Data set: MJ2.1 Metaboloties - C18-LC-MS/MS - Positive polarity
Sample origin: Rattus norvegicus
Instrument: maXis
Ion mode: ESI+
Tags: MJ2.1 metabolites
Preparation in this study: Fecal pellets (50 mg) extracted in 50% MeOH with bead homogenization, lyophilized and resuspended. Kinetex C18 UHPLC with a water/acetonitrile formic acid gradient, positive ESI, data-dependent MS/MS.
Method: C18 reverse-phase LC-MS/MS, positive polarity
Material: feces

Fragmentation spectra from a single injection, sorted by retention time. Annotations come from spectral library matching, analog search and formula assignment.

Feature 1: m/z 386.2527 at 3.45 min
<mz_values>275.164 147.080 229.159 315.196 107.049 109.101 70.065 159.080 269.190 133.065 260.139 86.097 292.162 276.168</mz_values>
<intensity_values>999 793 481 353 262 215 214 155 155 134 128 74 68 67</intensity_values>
<ann>"C17H23O3+" "C10H11O+" "" "C20H27O3+" "C7H7O+" "C8H13+" "" "C11H11O+" "C19H25O+" "C9H9O+" "" "" "" ""</ann>
Result: Composition C20H36NO6+; not identified further. This ion alone may not settle the call.

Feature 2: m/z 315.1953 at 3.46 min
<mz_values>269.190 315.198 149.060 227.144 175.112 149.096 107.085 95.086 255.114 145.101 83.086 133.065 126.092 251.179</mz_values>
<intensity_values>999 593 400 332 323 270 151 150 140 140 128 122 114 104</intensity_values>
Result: Not annotated.

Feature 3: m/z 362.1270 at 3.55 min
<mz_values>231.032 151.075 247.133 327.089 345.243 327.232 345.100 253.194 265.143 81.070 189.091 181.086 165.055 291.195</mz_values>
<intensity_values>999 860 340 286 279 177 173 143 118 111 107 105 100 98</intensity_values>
<ann>"C9H11O5S+" "C9H11O2+" "" "C15H19O6S+" "" "" "C15H21O7S+" "" "C15H21O4+" "C6H9+" "C12H13O2+" "C10H13O3+" "C9H9O3+" ""</ann>
Result: C15H24NO7S+; most likely C15H20O7S as [M+NH4]+. No structure assigned.
Structure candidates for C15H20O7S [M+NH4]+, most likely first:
- gamma-CEHC sulfate, Cc1c(OS(=O)(=O)O)cc2c(c1C)OC(C)(CCC(=O)O)CC2 (49%)
- CC1(CCC(=O)O)CCc2cccc(CCOS(=O)(=O)O)c2O1 (3%)
- not listed (48%)

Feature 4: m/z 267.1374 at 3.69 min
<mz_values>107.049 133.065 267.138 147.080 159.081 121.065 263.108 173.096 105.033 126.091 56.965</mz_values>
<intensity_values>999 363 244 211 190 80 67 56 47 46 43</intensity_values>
<ann>"C7H7O+" "C9H9O+" "C18H19O2+ precursor" "C10H11O+" "C11H11O+" "C8H9O+" "" "C12H13O+" "C7H5O+" "" ""</ann>
Result: Composition C18H19O2+; not identified further.

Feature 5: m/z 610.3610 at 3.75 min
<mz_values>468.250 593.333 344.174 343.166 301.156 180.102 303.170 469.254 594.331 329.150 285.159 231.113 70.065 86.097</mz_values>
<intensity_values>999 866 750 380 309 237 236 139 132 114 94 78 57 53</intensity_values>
<ann>"C26H34N3O5+" "C33H45N4O6+" "" "C19H23N2O4+" "C17H21N2O3+" "C10H14NO2+" "C17H23N2O3+" "" "C32H44N5O6+" "C18H21N2O4+" "C17H21N2O2+" "C13H15N2O2+" "C4H8N+" "C5H12N+"</ann>
Result: C33H48N5O6+; most likely C33H44N4O6 as [M+NH4]+. No structure assigned. Likely class: Tetrapyrroles and derivatives.
Structure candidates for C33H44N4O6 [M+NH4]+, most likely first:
- Urobilinogen, CCC1=C(C)C(Cc2[nH]c(Cc3[nH]c(CC4NC(=O)C(C)=C4CC)c(C)c3CCC(=O)O)c(CCC(=O)O)c2C)NC1=O (46%)
- CCC1=C(C)C(Cc2[nH]c(Cc3[nH]c(CC4NC(=O)C(CC)=C4C)c(C)c3CCC(=O)O)c(CCC(=O)O)c2C)NC1=O (6%)
- not listed (48%)

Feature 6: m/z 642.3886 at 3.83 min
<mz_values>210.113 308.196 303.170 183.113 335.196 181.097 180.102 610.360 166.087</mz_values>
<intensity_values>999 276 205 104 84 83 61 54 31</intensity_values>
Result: Unassigned.

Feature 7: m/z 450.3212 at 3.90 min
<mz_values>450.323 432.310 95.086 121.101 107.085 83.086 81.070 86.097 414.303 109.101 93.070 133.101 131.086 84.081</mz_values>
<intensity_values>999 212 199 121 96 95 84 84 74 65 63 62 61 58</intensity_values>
<ann>"C26H44NO5+ precursor" "C26H42NO4+" "C7H11+" "C9H13+" "C8H11+" "C6H11+" "C6H9+" "C5H12N+" "C26H40NO3+" "C8H13+" "C7H9+" "C10H13+" "C10H11+" "C5H10N+"</ann>
Result: Composition C26H44NO5+; not identified further.

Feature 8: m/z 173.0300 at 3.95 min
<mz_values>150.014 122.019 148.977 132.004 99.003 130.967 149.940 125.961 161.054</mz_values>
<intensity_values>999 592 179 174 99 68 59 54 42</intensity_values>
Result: No confident match or formula.

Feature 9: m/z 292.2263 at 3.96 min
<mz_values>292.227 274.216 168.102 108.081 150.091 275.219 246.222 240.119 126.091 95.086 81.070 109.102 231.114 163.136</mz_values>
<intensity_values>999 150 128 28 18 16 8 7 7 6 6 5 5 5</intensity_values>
<ann>"C18H30NO2+ precursor" "C18H28NO+" "C9H14NO2+" "C7H10N+" "C9H12NO+" "" "C17H28N+" "" "C7H12NO+" "C7H11+" "" "" "" ""</ann>
Result: C18H30NO2+; most likely C18H29NO2 as [M+H]+. No structure assigned.

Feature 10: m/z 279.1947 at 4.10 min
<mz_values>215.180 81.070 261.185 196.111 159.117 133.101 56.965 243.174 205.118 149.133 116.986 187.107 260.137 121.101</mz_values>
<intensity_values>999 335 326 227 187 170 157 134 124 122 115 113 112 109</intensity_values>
<ann>"C16H23+" "C6H9+" "C17H25O2+" "" "C12H15+" "C10H13+" "" "C17H23O+" "" "C11H17+" "" "" "" "C9H13+"</ann>
Result: Composition C17H27O3+; not identified further.

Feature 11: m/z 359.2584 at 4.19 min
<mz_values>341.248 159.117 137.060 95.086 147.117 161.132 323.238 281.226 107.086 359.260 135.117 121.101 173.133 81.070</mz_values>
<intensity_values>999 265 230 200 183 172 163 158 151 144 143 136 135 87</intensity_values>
<ann>"C23H33O2+" "C12H15+" "" "C7H11+" "C11H15+" "C12H17+" "C23H31O+" "" "C8H11+" "C23H35O3+ precursor" "C10H15+" "C9H13+" "C13H17+" "C6H9+"</ann>
Result: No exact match. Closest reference: Deoxycholic acid, CC(CCC(=O)O)C1CCC2C3CCC4CC(O)CCC4(C)C3CC(O)C12C ([M+H-H2O]+ 375.2894), shifted by -16.0313 (-CH4). Ion formula C23H35O3+. The link is tentative.

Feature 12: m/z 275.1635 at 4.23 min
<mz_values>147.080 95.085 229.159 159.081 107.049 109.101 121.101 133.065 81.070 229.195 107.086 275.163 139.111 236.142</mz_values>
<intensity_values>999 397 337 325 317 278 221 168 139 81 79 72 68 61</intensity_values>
<ann>"C10H11O+" "C7H11+" "C16H21O+" "C11H11O+" "C7H7O+" "C8H13+" "C9H13+" "C9H9O+" "C6H9+" "" "C8H11+" "C17H23O3+ precursor" "C9H15O+" ""</ann>
Result: Composition C17H23O3+; not identified further.

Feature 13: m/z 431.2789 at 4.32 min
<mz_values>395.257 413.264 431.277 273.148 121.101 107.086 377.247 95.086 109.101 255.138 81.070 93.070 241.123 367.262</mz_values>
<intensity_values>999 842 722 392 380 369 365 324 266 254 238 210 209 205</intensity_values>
<ann>"C26H35O3+" "" "C26H39O5+ precursor" "C17H21O3+" "C9H13+" "C8H11+" "C26H33O2+" "C7H11+" "C8H13+" "C17H19O2+" "C6H9+" "C7H9+" "C16H17O2+" "C25H35O2+"</ann>
Result: Composition C26H39O5+; not identified further.

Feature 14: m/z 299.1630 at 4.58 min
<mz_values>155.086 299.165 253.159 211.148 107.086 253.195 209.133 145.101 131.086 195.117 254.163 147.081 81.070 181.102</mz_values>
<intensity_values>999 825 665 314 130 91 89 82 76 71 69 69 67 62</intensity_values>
<ann>"C12H11+" "C19H23O3+ precursor" "C18H21O+" "C16H19+" "C8H11+" "" "C16H17+" "C11H13+" "C10H11+" "C15H15+" "" "C10H11O+" "C6H9+" "C14H13+"</ann>
Result: Composition C19H23O3+; not identified further.
Structure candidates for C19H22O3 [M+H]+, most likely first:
- CC(=O)c1ccc2c(c1)C1C(=O)OCC3(C)CCCC2(C)C13 (7%)
- CC(C)c1ccc2c(c1)C(=O)CC1C3(C)CCCC21OC3=O (4%)
- not listed (89%)

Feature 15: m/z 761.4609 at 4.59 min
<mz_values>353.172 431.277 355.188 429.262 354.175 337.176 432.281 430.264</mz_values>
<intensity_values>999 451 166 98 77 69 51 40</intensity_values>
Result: No confident match or formula.

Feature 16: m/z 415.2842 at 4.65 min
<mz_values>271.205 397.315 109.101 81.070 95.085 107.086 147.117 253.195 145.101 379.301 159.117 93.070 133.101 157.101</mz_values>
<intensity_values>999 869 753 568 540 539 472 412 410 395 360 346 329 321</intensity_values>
<ann>"C19H27O+" "" "C8H13+" "C6H9+" "C7H11+" "C8H11+" "C11H15+" "C19H25+" "C11H13+" "" "C12H15+" "C7H9+" "C10H13+" "C12H13+"</ann>
Result: Composition C26H39O4+; not identified further.

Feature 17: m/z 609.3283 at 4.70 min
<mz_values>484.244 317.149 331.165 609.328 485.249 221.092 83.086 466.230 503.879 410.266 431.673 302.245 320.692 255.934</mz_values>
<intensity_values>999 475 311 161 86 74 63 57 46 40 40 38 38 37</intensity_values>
<ann>"C26H34N3O6+" "C17H21N2O4+" "C18H23N2O4+" "C33H45N4O7+ precursor" "" "C11H13N2O3+" "C6H11+" "" "" "C21H36N3O5+" "" "" "" ""</ann>
Result: C33H45N4O7+; most likely C33H44N4O7 as [M+H]+. No structure assigned. Likely class: Tetrapyrroles and derivatives.

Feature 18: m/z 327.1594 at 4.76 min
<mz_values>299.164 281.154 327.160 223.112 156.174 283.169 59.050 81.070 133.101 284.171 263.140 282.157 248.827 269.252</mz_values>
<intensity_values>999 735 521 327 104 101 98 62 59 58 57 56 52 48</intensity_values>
<ann>"C19H23O3+" "C19H21O2+" "C20H23O4+ precursor" "C16H15O+" "" "C19H23O2+" "C3H7O+" "C6H9+" "C10H13+" "" "" "" "" ""</ann>
Result: Composition C20H23O4+; not identified further.
Structure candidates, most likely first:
- CC12CCCC3(C)C1=C(OC2=O)C(=O)c1cc(C(C)(C)O)ccc13 as [M+H]+ (32%)
- Cc1c2c3c(cc(=O)c1C)CCC14C(=O)OC(CC1C)C(C2)C34O as [M+H]+ (6%)
- CC1(C(=O)O)CCCC2(C)C1=C(O)C(=O)c1cc(C(C)(C)O)ccc12 as [M+H-H2O]+ (5%)
- Cc1cc(=O)c(C)c2c3c1CC1C4CC(C)C(CC2)(C(=O)O4)C31O as [M+H]+ (5%)
- not listed (52%)

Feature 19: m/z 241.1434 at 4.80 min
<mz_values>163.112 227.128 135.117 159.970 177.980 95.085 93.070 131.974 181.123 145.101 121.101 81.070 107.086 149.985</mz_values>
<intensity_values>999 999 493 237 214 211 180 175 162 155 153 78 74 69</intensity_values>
<ann>"C11H15O+" "C12H19O4+" "C10H15+" "" "" "C7H11+" "C7H9+" "" "C11H17O2+" "C11H13+" "C9H13+" "C6H9+" "C8H11+" ""</ann>
Result: C13H21O4+; most likely C13H20O4 as [M+H]+. No structure assigned.

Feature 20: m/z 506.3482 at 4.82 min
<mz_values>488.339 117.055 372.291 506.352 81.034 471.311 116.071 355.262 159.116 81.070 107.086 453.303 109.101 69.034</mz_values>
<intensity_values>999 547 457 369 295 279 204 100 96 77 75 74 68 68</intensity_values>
<ann>"C29H46NO5+" "C5H9O3+" "C24H38NO2+" "C29H48NO6+ precursor" "C5H5O+" "C29H43O5+" "C5H10NO2+" "C24H35O2+" "C12H15+" "C6H9+" "C8H11+" "" "C8H13+" "C4H5O+"</ann>
Result: Composition C29H48NO6+; not identified further. Likely class: Steroids and steroid derivatives.

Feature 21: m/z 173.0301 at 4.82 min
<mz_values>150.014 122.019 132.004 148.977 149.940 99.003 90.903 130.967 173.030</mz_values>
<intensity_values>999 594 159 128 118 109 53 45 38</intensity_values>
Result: Unassigned.

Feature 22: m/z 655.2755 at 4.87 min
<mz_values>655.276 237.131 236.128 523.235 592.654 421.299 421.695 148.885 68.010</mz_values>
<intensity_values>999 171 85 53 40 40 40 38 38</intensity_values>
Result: Unassigned.

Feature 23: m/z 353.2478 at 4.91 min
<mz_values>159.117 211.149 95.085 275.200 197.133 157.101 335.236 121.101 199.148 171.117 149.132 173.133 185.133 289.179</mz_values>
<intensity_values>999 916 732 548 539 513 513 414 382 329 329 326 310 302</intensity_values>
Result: Unassigned.

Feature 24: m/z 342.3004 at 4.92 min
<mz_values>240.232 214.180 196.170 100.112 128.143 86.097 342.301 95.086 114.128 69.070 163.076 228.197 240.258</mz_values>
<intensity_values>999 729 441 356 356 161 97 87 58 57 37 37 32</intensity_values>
<ann>"C15H30NO+" "C12H24NO2+" "C12H22NO+" "C6H14N+" "C8H18N+" "C5H12N+" "C20H40NO3+ precursor" "C7H11+" "C7H16N+" "C5H9+" "" "" ""</ann>
Result: Composition C20H40NO3+; not identified further.

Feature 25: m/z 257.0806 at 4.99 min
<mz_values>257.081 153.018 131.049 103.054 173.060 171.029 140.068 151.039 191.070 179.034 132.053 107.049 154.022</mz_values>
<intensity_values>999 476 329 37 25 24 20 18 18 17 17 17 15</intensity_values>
<ann>"C15H13O4+ precursor" "C7H5O4+" "C9H7O+" "C8H7+" "C11H9O2+" "" "" "C8H7O3+" "C11H11O3+" "C9H7O4+" "" "C7H7O+" ""</ann>
Result: Pinocembrin, C15H12O4, [M+H]+, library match (level 2). SMILES c1ccccc1C1CC(=O)c2c(O)cc(O)cc2O1

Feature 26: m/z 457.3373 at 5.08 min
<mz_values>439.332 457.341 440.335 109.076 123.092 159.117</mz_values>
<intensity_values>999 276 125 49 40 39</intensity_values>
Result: No confident match or formula.

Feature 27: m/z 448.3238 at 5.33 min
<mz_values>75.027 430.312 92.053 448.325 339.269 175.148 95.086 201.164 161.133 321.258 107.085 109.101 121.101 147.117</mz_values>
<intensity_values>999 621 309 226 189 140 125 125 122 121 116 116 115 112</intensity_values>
<ann>"C3H7S+" "C27H44NOS+" "C3H10NS+" "C27H46NO2S+ precursor" "C24H35O+" "C13H19+" "C7H11+" "C15H21+" "C12H17+" "C24H33+" "C8H11+" "C8H13+" "C9H13+" "C11H15+"</ann>
Result: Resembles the [M+H-H2O]+ spectrum of Met-HDCA (CSCCC(NC(=O)CCC(C)C1CCC2C3CC(O)C4CC(O)CCC4(C)C3CCC12C)C(=O)O, m/z 506.3299); the precursor differs by -C2H2O2. That gives C27H46NO2S+. The link is tentative.

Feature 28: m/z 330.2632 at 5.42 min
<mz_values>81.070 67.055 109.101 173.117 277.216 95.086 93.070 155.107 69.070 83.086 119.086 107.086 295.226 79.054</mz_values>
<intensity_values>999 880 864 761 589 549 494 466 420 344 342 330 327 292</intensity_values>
<ann>"C6H9+" "C5H7+" "C8H13+" "C9H17O3+" "C18H29O2+" "C7H11+" "C7H9+" "C9H15O2+" "C5H9+" "C6H11+" "C9H11+" "C8H11+" "C18H31O3+" "C6H7+"</ann>
Result: Composition C18H36NO4+; not identified further.

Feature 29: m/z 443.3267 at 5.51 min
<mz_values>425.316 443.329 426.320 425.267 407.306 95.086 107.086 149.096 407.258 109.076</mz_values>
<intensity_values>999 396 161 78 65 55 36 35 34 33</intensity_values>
<ann>"C27H41N2O2+" "C27H43N2O3+ precursor" "" "" "C27H39N2O+" "C7H11+" "" "" "" ""</ann>
Result: Formula C27H42N2O3 ([M+H]+), rings plus double bonds: 8. No structure assigned.

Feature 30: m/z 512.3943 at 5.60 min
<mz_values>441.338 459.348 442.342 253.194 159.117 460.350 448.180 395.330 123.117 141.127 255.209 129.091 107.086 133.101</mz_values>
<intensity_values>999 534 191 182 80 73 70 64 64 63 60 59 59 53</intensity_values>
<ann>"C29H45O3+" "C29H47O4+" "" "C19H25+" "C12H15+" "" "" "C28H43O+" "C9H15+" "C9H17O+" "" "C7H13O2+" "C8H11+" "C10H13+"</ann>
Result: C29H54NO6+; most likely C29H50O6 as [M+NH4]+. No structure assigned. Likely class: Steroids and steroid derivatives.

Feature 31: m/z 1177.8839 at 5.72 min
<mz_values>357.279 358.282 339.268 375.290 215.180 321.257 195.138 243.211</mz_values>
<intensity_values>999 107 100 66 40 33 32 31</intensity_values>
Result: No annotation.

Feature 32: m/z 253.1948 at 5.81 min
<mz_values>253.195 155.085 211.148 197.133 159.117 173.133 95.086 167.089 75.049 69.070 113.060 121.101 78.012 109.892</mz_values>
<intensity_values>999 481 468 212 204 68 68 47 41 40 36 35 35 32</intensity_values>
<ann>"C19H25+ precursor" "C12H11+" "C16H19+" "C15H17+" "C12H15+" "C13H17+" "C7H11+" "" "" "C5H9+" "" "C9H13+" "" ""</ann>
Result: Composition C19H25+; not identified further. Possibly formed in the source.

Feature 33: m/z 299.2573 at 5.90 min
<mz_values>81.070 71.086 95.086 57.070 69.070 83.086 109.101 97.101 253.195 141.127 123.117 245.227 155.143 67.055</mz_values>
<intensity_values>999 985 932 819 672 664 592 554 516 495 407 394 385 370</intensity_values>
<ann>"C6H9+" "C5H11+" "C7H11+" "C4H9+" "C5H9+" "C6H11+" "C8H13+" "C7H13+" "" "C9H17O+" "C9H15+" "C18H29+" "C10H19O+" "C5H7+"</ann>
Result: Composition C18H35O3+; not identified further.
